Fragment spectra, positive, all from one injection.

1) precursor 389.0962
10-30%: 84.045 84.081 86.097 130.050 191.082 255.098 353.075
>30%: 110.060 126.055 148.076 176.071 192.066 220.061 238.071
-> C11H22N2O11P+; most likely C11H21N2O11P as [M+H]+. No structure assigned. tR 215 s.
Peak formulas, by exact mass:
353.075 C11H18N2O9P+ (loss of 2 H2O)
192.066 C10H10NO3+
191.082 C10H11N2O2+
176.071 C10H10NO2+
148.076 C9H10NO+
130.050 C5H8NO3+
126.055 C6H8NO2+
110.060 C6H8NO+
86.097 C5H12N+
84.081 C5H10N+
84.045 C4H6NO+
Structure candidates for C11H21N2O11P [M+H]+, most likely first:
NC(=O)CCC(NCC(=O)C(O)C(O)C(O)COP(=O)(O)O)C(=O)O (in silico) 11%
NC(=O)CCC(N)C(=O)OCC(=O)C(O)C(O)C(O)COP(=O)(O)O 4%
not listed 85%

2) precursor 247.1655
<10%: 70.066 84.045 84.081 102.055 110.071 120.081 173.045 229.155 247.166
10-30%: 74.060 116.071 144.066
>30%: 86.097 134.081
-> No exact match. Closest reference: Leu-Glu, CC(C)CC(N)C(=O)NC(CCC(=O)O)C(=O)O ([M+H]+ 261.1445), shifted by -13.9793 (+H2 -O). Ion C11H23N2O4+, neutral C11H22N2O4. Likely change: a carbonyl reduced to CH2. The formula is firmer than the structure. tR 432 s.
Peak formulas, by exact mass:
247.166 C11H23N2O4+ (precursor)
229.155 C11H21N2O3+ (loss of H2O)
134.081 C5H12NO3+
116.071 C5H10NO2+
102.055 C4H8NO2+
86.097 C5H12N+
84.081 C5H10N+
84.045 C4H6NO+
70.066 C4H8N+

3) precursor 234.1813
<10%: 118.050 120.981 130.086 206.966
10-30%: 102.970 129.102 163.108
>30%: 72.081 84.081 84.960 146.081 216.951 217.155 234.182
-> C10H24N3O3+; most likely C10H23N3O3 as [M+H]+. No structure assigned. tR 52 s.
Peak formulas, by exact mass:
234.182 C10H24N3O3+ (precursor)
217.155 C10H21N2O3+ (loss of NH3)
163.108 C6H15N2O3+ (loss of C4H9N)
146.081 C6H12NO3+ (loss of C4H12N2)
130.086 C6H12NO2+
129.102 C6H13N2O+
118.050 C4H8NO3+
84.081 C5H10N+
72.081 C4H10N+
Structure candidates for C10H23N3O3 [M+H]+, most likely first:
NCCCCNCCCNC(=O)C(O)CO (in silico) 10%
NCCCNCCCCNC(=O)C(O)CO (in silico) 7%
not listed 83%

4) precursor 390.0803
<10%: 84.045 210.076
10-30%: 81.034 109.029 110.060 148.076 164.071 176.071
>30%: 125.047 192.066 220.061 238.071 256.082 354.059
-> C11H21NO12P+; most likely C11H20NO12P as [M+H]+. No structure assigned. tR 354 s.
Peak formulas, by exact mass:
354.059 C11H17NO10P+ (loss of 2 H2O)
210.076 C10H12NO4+
192.066 C10H10NO3+
176.071 C10H10NO2+
164.071 C9H10NO2+
148.076 C9H10NO+
125.047 C6H7NO2+•
110.060 C6H8NO+
109.029 C6H5O2+
84.045 C4H6NO+
81.034 C5H5O+
Structure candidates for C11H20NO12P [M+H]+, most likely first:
O=C(O)CCC(NCC(=O)C(O)C(O)C(O)COP(=O)(O)O)C(=O)O (in silico) 12%
not listed 88%

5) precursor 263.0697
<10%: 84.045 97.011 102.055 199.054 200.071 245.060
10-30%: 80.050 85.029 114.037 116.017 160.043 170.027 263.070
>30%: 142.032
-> Ion formula C9H15N2O5S+; adduct and structure open. tR 311 s.
Peak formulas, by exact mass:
263.070 C9H15N2O5S+ (precursor)
245.060 C9H13N2O4S+ (loss of H2O)
199.054 C8H11N2O2S+ (loss of CH2O2 + H2O)
170.027 C7H8NO2S+ (loss of C2H7NO3)
160.043 C6H10NO2S+
142.032 C6H8NOS+
116.017 C4H6NOS+
114.037 C5H8NS+
102.055 C4H8NO2+
97.011 C5H5S+
85.029 C4H5O2+
84.045 C4H6NO+
80.050 C5H6N+
Structure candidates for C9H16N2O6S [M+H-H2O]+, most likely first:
O=C(O)CCC(O)NC(CS)C(=O)NCC(=O)O (in silico) 16%
not listed 84%

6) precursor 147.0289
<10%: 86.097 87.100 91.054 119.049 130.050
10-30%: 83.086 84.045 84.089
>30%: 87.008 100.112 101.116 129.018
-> Ion formula C5H7O5+; adduct and structure open. May be an in-source fragment. tR 262 s.
Peak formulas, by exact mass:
129.018 C5H5O4+ (loss of H2O)
87.008 C3H3O3+ (loss of C2H4O2)

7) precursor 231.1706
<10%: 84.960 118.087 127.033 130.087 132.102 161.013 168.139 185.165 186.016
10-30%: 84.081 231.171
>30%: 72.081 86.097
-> Tentative: ValylIsoleucine (C11H22N2O3, [M+H]+), CCC(C)C(NC(=O)C(N)C(C)C)C(=O)O, or a close isomer. Could also be Leucylvaline (CC(C)CC(N)C(=O)NC(C(=O)O)C(C)C). tR 303 s.
Peak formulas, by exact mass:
231.171 C11H23N2O3+ (precursor)
185.165 C10H21N2O+ (loss of CH2O2)
132.102 C6H14NO2+ (loss of C5H9NO)
86.097 C5H12N+
84.081 C5H10N+
72.081 C4H10N+

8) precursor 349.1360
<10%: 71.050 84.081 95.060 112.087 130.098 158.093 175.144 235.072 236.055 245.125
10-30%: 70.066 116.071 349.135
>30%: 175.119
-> C12H21N4O8+; most likely C12H20N4O8 as [M+H]+. No structure assigned. tR 102 s.
Peak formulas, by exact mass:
349.135 C12H21N4O8+ (precursor)
236.055 C11H10NO5+
175.144 C8H19N2O2+
175.119 C6H15N4O2+
158.093 C6H12N3O2+
130.098 C5H12N3O+
116.071 C5H10NO2+
112.087 C5H10N3+
95.060 C5H7N2+
84.081 C5H10N+
70.066 C4H8N+
Structure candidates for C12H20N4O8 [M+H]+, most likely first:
N=C(N)NCCCC(NC(=O)C(O)(CC(=O)O)CC(=O)O)C(=O)O 18%
NC(N)=NCCCC(N)C(=O)OC(=O)CC(O)(CC(=O)O)C(=O)O 4%
N2-(2-Carboxymethyl-2-hydroxysuccinoyl)arginine, COC(=O)C(O)(CC(=O)O)C(=O)NC(CCCNC(=N)N)C(=O)O 3%
not listed 75%

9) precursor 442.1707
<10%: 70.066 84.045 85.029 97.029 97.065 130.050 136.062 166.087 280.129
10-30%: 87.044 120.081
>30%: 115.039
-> C20H28NO10+; most likely C20H27NO10 as [M+H]+. No structure assigned. tR 210 s.
Peak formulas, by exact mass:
166.087 C9H12NO2+
120.081 C8H10N+
115.039 C5H7O3+
87.044 C4H7O2+
Structure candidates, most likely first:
O=C(CCCC(=O)OC1OC(CO)C(O)C(O)C1O)NC(Cc1ccccc1)C(=O)O as [M+H]+ (in silico) 9%
C=C(C(=O)OCC1OC(OC(=O)C=Cc2ccccc2)C(O)C(O)C1O)C(O)CO as [M+NH4]+ 5%
COC(=O)CCC(=O)NC(Cc1ccccc1)C(=O)OC1OC(CO)C(O)C(O)C1O as [M+H]+ (in silico) 3%
not listed 83%

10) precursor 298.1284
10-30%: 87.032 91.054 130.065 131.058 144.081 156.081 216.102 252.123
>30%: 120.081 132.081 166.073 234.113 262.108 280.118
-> C14H20NO6+; most likely C14H19NO6 as [M+H]+. No structure assigned. tR 325 s.
Peak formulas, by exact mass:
280.118 C14H18NO5+ (loss of H2O)
262.108 C14H16NO4+ (loss of 2 H2O)
252.123 C13H18NO4+ (loss of CH2O2)
234.113 C13H16NO3+ (loss of CH2O2 + H2O)
216.102 C13H14NO2+ (loss of CH6O4)
156.081 C11H10N+
144.081 C10H10N+
132.081 C9H10N+
130.065 C9H8N+
120.081 C8H10N+
91.054 C7H7+
Structure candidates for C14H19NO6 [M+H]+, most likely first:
O=C(O)C(Cc1ccccc1)NCC(=O)C(O)C(O)CO 17%
O=C(O)C(Cc1ccccc1)NCC1(O)OCC(O)C1O 14%
not listed 69%

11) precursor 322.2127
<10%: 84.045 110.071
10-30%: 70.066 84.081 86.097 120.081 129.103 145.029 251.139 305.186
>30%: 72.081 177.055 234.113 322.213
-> C17H28N3O3+; most likely C17H27N3O3 as [M+H]+. No structure assigned. tR 438 s.
Peak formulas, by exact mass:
322.213 C17H28N3O3+ (precursor)
305.186 C17H25N2O3+ (loss of NH3)
251.139 C13H19N2O3+ (loss of C4H9N)
234.113 C13H16NO3+ (loss of C4H12N2)
177.055 C10H9O3+
145.029 C9H5O2+
129.103 C6H13N2O+
120.081 C8H10N+
110.071 C5H8N3+
86.097 C5H12N+
84.081 C5H10N+
84.045 C4H6NO+
72.081 C4H10N+
70.066 C4H8N+
Structure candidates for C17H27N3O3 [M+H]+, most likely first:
COc1cc(C=CC(=O)NCCCNCCCCN)ccc1O (in silico) 18%
COc1cc(C=CC(=O)NCCCCNCCCN)ccc1O 16%
not listed 66%

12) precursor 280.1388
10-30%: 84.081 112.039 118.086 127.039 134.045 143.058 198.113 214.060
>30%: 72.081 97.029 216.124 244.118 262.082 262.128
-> C11H22NO7+; most likely C11H21NO7 as [M+H]+. No structure assigned. tR 97 s.
Peak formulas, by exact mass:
262.128 C11H20NO6+ (loss of H2O)
244.118 C11H18NO5+ (loss of 2 H2O)
216.124 C10H18NO4+ (loss of CH2O2 + H2O)
198.113 C10H16NO3+ (loss of CH6O4)
134.045 C4H8NO4+
127.039 C6H7O3+
118.086 C5H12NO2+
112.039 C5H6NO2+
97.029 C5H5O2+
84.081 C5H10N+
72.081 C4H10N+

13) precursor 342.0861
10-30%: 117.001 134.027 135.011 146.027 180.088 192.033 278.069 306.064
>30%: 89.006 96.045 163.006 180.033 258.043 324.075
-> C11H20NO9S+; most likely C11H19NO9S as [M+H]+. No structure assigned. tR 122 s.
Peak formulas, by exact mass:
324.075 C11H18NO8S+ (loss of H2O)
306.064 C11H16NO7S+ (loss of 2 H2O)
278.069 C10H16NO6S+ (loss of CH2O2 + H2O)
258.043 C10H12NO5S+ (loss of CH8O4)
192.033 C6H10NO4S+
180.033 C5H10NO4S+
163.006 C5H7O4S+
146.027 C5H8NO2S+
135.011 C4H7O3S+
134.027 C4H8NO2S+
117.001 C4H5O2S+
96.045 C5H6NO+
89.006 C3H5OS+
Structure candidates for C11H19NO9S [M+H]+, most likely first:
O=C(O)CSCC(NCC(=O)C(O)C(O)C(O)CO)C(=O)O (in silico) 19%
not listed 81%

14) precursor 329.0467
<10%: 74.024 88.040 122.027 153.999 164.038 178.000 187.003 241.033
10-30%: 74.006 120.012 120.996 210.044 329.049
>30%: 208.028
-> C9H17N2O7S2+; most likely C9H16N2O7S2 as [M+H]+. No structure assigned. tR 137 s.
Peak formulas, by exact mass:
329.049 C9H17N2O7S2+ (precursor)
241.033 C6H13N2O4S2+ (loss of C3H4O3)
210.044 C6H12NO5S+
208.028 C6H10NO5S+
187.003 C2H7N2O6S+
178.000 C5H8NO2S2+
164.038 C5H10NO3S+
122.027 C3H8NO2S+
120.996 C3H5O3S+
120.012 C3H6NO2S+
88.040 C3H6NO2+
74.024 C2H4NO2+
74.006 C2H4NS+
Structure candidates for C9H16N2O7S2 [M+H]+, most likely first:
NC(CSSCC(NC(=O)C(O)CO)C(=O)O)C(=O)O 19%
NC(CSSCC(N)C(=O)OCC(O)C(=O)O)C(=O)O (in silico) 5%
not listed 76%

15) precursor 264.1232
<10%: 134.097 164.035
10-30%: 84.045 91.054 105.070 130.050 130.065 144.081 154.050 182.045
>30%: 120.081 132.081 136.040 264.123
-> Ion formula C14H18NO4+; adduct and structure open. tR 282 s.
Peak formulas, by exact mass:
264.123 C14H18NO4+ (precursor)
182.045 C8H8NO4+ (loss of C6H10)
164.035 C8H6NO3+
154.050 C7H8NO3+
144.081 C10H10N+
136.040 C7H6NO2+
134.097 C9H12N+
132.081 C9H10N+
130.065 C9H8N+
130.050 C5H8NO3+
120.081 C8H10N+
105.070 C8H9+
91.054 C7H7+
84.045 C4H6NO+

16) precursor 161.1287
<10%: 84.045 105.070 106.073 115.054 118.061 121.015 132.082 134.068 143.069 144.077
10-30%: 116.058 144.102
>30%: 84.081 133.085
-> Ion formula C7H17N2O2+; adduct and structure open. tR 155 s.
Peak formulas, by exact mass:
144.102 C7H14NO2+ (loss of NH3)
84.081 C5H10N+ (loss of C2H7NO2)

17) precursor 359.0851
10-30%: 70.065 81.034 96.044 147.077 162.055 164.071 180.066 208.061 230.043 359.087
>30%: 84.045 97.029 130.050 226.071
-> C10H20N2O10P+; most likely C10H19N2O10P as [M+H]+. No structure assigned. tR 214 s.
Peak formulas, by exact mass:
359.087 C10H20N2O10P+ (precursor)
230.043 C5H13NO7P+
180.066 C9H10NO3+
164.071 C9H10NO2+
162.055 C9H8NO2+
147.077 C5H11N2O3+
130.050 C5H8NO3+
97.029 C5H5O2+
96.044 C5H6NO+
84.045 C4H6NO+
81.034 C5H5O+
70.065 C4H8N+
Structure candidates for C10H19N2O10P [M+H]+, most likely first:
NC(=O)CCC(NCC(=O)C(O)C(O)COP(=O)(O)O)C(=O)O (in silico) 21%
NC(=O)CCC(NC1OC(COP(=O)(O)O)C(O)C1O)C(=O)O 5%
not listed 74%

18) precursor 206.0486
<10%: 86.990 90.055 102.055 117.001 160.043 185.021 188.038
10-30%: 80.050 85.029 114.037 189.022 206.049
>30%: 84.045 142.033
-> C7H12NO4S+; most likely C7H11NO4S as [M+H]+. No structure assigned. tR 133 s.
Peak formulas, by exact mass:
206.049 C7H12NO4S+ (precursor)
189.022 C7H9O4S+ (loss of NH3)
188.038 C7H10NO3S+ (loss of H2O)
160.043 C6H10NO2S+ (loss of CH2O2)
142.033 C6H8NOS+ (loss of CH2O2 + H2O)
117.001 C4H5O2S+ (loss of C3H7NO2)
114.037 C5H8NS+ (loss of C2H4O4)
102.055 C4H8NO2+
90.055 C3H8NO2+
86.990 C3H3OS+
85.029 C4H5O2+
84.045 C4H6NO+
80.050 C5H6N+
Structure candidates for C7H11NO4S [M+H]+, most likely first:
4-[[(1R)-1-carboxy-2-sulfanylethyl]amino]but-2-enoic acid, O=C(O)C=CCNC(CS)C(=O)O 15%
O=C(O)CCC1NC(C(=O)O)CS1 (in silico) 5%
not listed 80%

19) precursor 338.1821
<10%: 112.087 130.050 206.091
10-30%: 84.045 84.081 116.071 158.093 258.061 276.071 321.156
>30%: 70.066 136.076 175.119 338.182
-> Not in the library, but it fragments like 2-(2-amino-3-phenylpropanamido)-5-carbamimidamidopentanoic acid (N=C(N)NCCCC(NC(=O)C(N)Cc1ccccc1)C(=O)O) offset by +15.9949 = +O. Formula C15H23N5O4, [M+H]+. The scaffold is a hypothesis. tR 71 s.
Peak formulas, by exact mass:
338.182 C15H24N5O4+ (precursor)
321.156 C15H21N4O4+ (loss of NH3)
175.119 C6H15N4O2+
158.093 C6H12N3O2+
136.076 C8H10NO+
116.071 C5H10NO2+
112.087 C5H10N3+
70.066 C4H8N+

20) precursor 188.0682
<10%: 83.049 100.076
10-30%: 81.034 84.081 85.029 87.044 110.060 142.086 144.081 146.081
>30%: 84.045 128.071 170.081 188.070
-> Ion formula C9H11NNaO2+; adduct and structure open. Another ion of the same compound would help confirm this. tR 227 s.
Peak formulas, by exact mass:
188.070 C9H11NNaO2+ (precursor)
128.071 C6H10NO2+ (loss of C3HNa)
110.060 C6H8NO+ (loss of C3H3NaO)
100.076 C5H10NO+ (loss of C4HNaO)
87.044 C4H7O2+
85.029 C4H5O2+
84.081 C5H10N+
84.045 C4H6NO+
83.049 C5H7O+
81.034 C5H5O+

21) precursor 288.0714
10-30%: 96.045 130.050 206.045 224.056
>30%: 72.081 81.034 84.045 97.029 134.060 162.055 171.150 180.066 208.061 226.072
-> Precursor ion composition C11H14NO8+; no structure assigned. tR 174 s.
Peak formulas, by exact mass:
226.072 C10H12NO5+ (loss of CH2O3)
224.056 C10H10NO5+ (loss of CH2O2 + H2O)
208.061 C10H10NO4+ (loss of CH4O4)
206.045 C10H8NO4+ (loss of CH6O4)
180.066 C9H10NO3+
162.055 C9H8NO2+
134.060 C8H8NO+
130.050 C5H8NO3+
97.029 C5H5O2+
96.045 C5H6NO+
84.045 C4H6NO+
81.034 C5H5O+
72.081 C4H10N+

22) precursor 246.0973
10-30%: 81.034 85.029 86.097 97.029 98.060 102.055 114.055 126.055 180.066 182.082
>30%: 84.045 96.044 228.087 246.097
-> Ion formula C10H16NO6+; adduct and structure open. tR 86 s.
Peak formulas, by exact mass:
246.097 C10H16NO6+ (precursor)
228.087 C10H14NO5+ (loss of H2O)
182.082 C9H12NO3+ (loss of CH2O2 + H2O)
180.066 C9H10NO3+ (loss of CH6O3)
126.055 C6H8NO2+
114.055 C5H8NO2+
102.055 C4H8NO2+
98.060 C5H8NO+
97.029 C5H5O2+
96.044 C5H6NO+
86.097 C5H12N+
85.029 C4H5O2+
84.045 C4H6NO+
81.034 C5H5O+

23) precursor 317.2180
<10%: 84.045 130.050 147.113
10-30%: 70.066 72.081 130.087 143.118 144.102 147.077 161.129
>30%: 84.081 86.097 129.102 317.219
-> C14H29N4O4+; most likely C14H28N4O4 as [M+H]+. No structure assigned. Likely class: Polypeptides. tR 72 s.
Peak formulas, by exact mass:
317.219 C14H29N4O4+ (precursor)
161.129 C7H17N2O2+
147.113 C6H15N2O2+
147.077 C5H11N2O3+
144.102 C7H14NO2+
143.118 C7H15N2O+
130.087 C6H12NO2+
130.050 C5H8NO3+
129.102 C6H13N2O+
86.097 C5H12N+
84.081 C5H10N+
84.045 C4H6NO+
72.081 C4H10N+
70.066 C4H8N+

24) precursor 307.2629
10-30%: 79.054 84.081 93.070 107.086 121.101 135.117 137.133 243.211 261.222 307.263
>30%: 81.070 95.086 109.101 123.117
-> Lipid FA 18:3 ethyl ester (C20H34O2, [M+H]+), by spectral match. Double-bond position and branching are not determined. tR 384 s.
Peak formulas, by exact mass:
307.263 C20H35O2+ (precursor)
261.222 C18H29O+ (loss of C2H6O)
243.211 C18H27+ (loss of C2H8O2)
137.133 C10H17+
135.117 C10H15+
123.117 C9H15+
121.101 C9H13+
109.101 C8H13+
107.086 C8H11+
95.086 C7H11+
93.070 C7H9+
81.070 C6H9+
79.054 C6H7+

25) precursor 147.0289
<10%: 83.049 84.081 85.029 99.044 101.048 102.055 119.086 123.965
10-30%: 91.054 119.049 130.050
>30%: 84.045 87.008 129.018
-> Ion formula C5H7O5+; adduct and structure open. May be an in-source fragment. tR 350 s.
Peak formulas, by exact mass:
129.018 C5H5O4+ (loss of H2O)
87.008 C3H3O3+ (loss of C2H4O2)
85.029 C4H5O2+ (loss of CH2O3)

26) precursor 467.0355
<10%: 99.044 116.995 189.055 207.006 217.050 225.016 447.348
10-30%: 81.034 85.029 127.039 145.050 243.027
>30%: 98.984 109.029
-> Ion formula C12H21O15P2+; adduct and structure open. Another ion of the same compound would help confirm this. tR 256 s.
Peak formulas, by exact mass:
243.027 C6H12O8P+
207.006 C6H8O6P+
189.055 C11H9O3+
145.050 C6H9O4+
127.039 C6H7O3+
109.029 C6H5O2+
98.984 H4O4P+
85.029 C4H5O2+
81.034 C5H5O+

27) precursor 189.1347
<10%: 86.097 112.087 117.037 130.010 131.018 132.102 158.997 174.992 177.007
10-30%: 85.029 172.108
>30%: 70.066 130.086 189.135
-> C7H17N4O2+; most likely C7H16N4O2 as [M+H]+. No structure assigned. tR 218 s.
Peak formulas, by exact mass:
189.135 C7H17N4O2+ (precursor)
172.108 C7H14N3O2+ (loss of NH3)
130.086 C6H12NO2+ (loss of CH5N3)
112.087 C5H10N3+ (loss of C2H7NO2)
86.097 C5H12N+
85.029 C4H5O2+
70.066 C4H8N+
Structure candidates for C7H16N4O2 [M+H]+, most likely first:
Arginine methyl ester, COC(=O)C(N)CCCN=C(N)N 16%
not listed 84%

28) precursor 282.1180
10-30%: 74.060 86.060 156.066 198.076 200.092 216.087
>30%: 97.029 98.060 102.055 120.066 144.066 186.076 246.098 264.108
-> C10H20NO8+; most likely C10H19NO8 as [M+H]+. No structure assigned. tR 68 s.
Peak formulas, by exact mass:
264.108 C10H18NO7+ (loss of H2O)
246.098 C10H16NO6+ (loss of 2 H2O)
216.087 C9H14NO5+ (loss of CH6O3)
200.092 C9H14NO4+ (loss of CH6O4)
198.076 C9H12NO4+ (loss of CH8O4)
186.076 C8H12NO4+ (loss of C2H8O4)
156.066 C7H10NO3+
144.066 C6H10NO3+
120.066 C4H10NO3+
102.055 C4H8NO2+
98.060 C5H8NO+
97.029 C5H5O2+
86.060 C4H8NO+
74.060 C3H8NO+
Structure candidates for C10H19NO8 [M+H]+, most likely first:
CC(O)C(NCC1(O)OCC(O)C(O)C1O)C(=O)O 9%
CC(O)C(NCC(=O)C(O)C(O)C(O)CO)C(=O)O 6%
CC(O)C(NC(C=O)C(O)C(O)C(O)CO)C(=O)O (in silico) 6%
N-(1-Deoxy-1-fructosyl)threonine, CC(O)C(NCC1(O)OC(CO)C(O)C1O)C(=O)O 4%
not listed 75%

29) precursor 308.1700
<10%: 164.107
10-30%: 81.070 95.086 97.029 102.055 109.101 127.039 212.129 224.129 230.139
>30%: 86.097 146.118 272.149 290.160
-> C13H26NO7+; most likely C13H25NO7 as [M+H]+. No structure assigned. tR 380 s.
Peak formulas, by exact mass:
290.160 C13H24NO6+ (loss of H2O)
272.149 C13H22NO5+ (loss of 2 H2O)
230.139 C11H20NO4+ (loss of C2H6O3)
224.129 C12H18NO3+ (loss of CH8O4)
212.129 C11H18NO3+ (loss of C2H8O4)
164.107 C10H14NO+
146.118 C7H16NO2+
127.039 C6H7O3+
109.101 C8H13+
102.055 C4H8NO2+
97.029 C5H5O2+
95.086 C7H11+
86.097 C5H12N+
81.070 C6H9+

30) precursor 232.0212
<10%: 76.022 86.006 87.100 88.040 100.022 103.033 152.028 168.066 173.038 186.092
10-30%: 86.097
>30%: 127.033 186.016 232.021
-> C7H10N3O2S2+; most likely C7H9N3O2S2 as [M+H]+. No structure assigned. tR 241 s.
Peak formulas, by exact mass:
232.021 C7H10N3O2S2+ (precursor)
186.016 C6H8N3S2+ (loss of CH2O2)
173.038 C6H9N2O2S+ (loss of CHNS)
127.033 C5H7N2S+
103.033 C3H7N2S+
88.040 C3H6NO2+
86.006 C3H4NS+
Structure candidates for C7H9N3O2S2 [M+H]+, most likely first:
O=C(O)C1CSC(N2CCNC2=S)=N1 (in silico) 13%
O=C(O)C1CSC(NC2=NCCS2)=N1 (in silico) 3%
not listed 84%

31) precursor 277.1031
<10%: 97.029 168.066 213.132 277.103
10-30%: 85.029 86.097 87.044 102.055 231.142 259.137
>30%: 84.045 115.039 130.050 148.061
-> Best formula C10H16N2O7 as [M+H]+; not identified further. tR 120 s.
Peak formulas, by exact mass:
277.103 C10H17N2O7+ (precursor)
168.066 C8H10NO3+
148.061 C5H10NO4+
130.050 C5H8NO3+
115.039 C5H7O3+
102.055 C4H8NO2+
97.029 C5H5O2+
87.044 C4H7O2+
86.097 C5H12N+
85.029 C4H5O2+
84.045 C4H6NO+

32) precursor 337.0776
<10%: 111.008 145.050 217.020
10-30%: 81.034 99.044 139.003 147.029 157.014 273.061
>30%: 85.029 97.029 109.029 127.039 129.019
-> Ion formula C12H17O11+; adduct and structure open. tR 143 s.
Peak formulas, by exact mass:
273.061 C11H13O8+ (loss of CH2O2 + H2O)
217.020 C4H9O10+
157.014 C6H5O5+
147.029 C5H7O5+
145.050 C6H9O4+
129.019 C5H5O4+
127.039 C6H7O3+
111.008 C5H3O3+
109.029 C6H5O2+
99.044 C5H7O2+
97.029 C5H5O2+
85.029 C4H5O2+
81.034 C5H5O+

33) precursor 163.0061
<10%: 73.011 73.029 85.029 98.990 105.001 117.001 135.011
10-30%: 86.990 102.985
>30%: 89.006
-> Ion formula C5H7O4S+; adduct and structure open. tR 103 s.
Peak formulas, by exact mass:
117.001 C4H5O2S+ (loss of CH2O2)
105.001 C3H5O2S+ (loss of C2H2O2)
102.985 C3H3O2S+ (loss of C2H4O2)
89.006 C3H5OS+ (loss of C2H2O3)
86.990 C3H3OS+ (loss of C2H4O3)
73.011 C3H5S+ (loss of C2H2O4)

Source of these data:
Source given for the study: Solanum lycopersicum
Acquired on: Q Exactive
Preparation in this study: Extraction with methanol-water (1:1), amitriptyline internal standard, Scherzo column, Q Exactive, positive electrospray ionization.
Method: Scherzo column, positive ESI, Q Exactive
Extract: methanol-water (1:1)
Data set: Tomato Endophyte Positive Mode
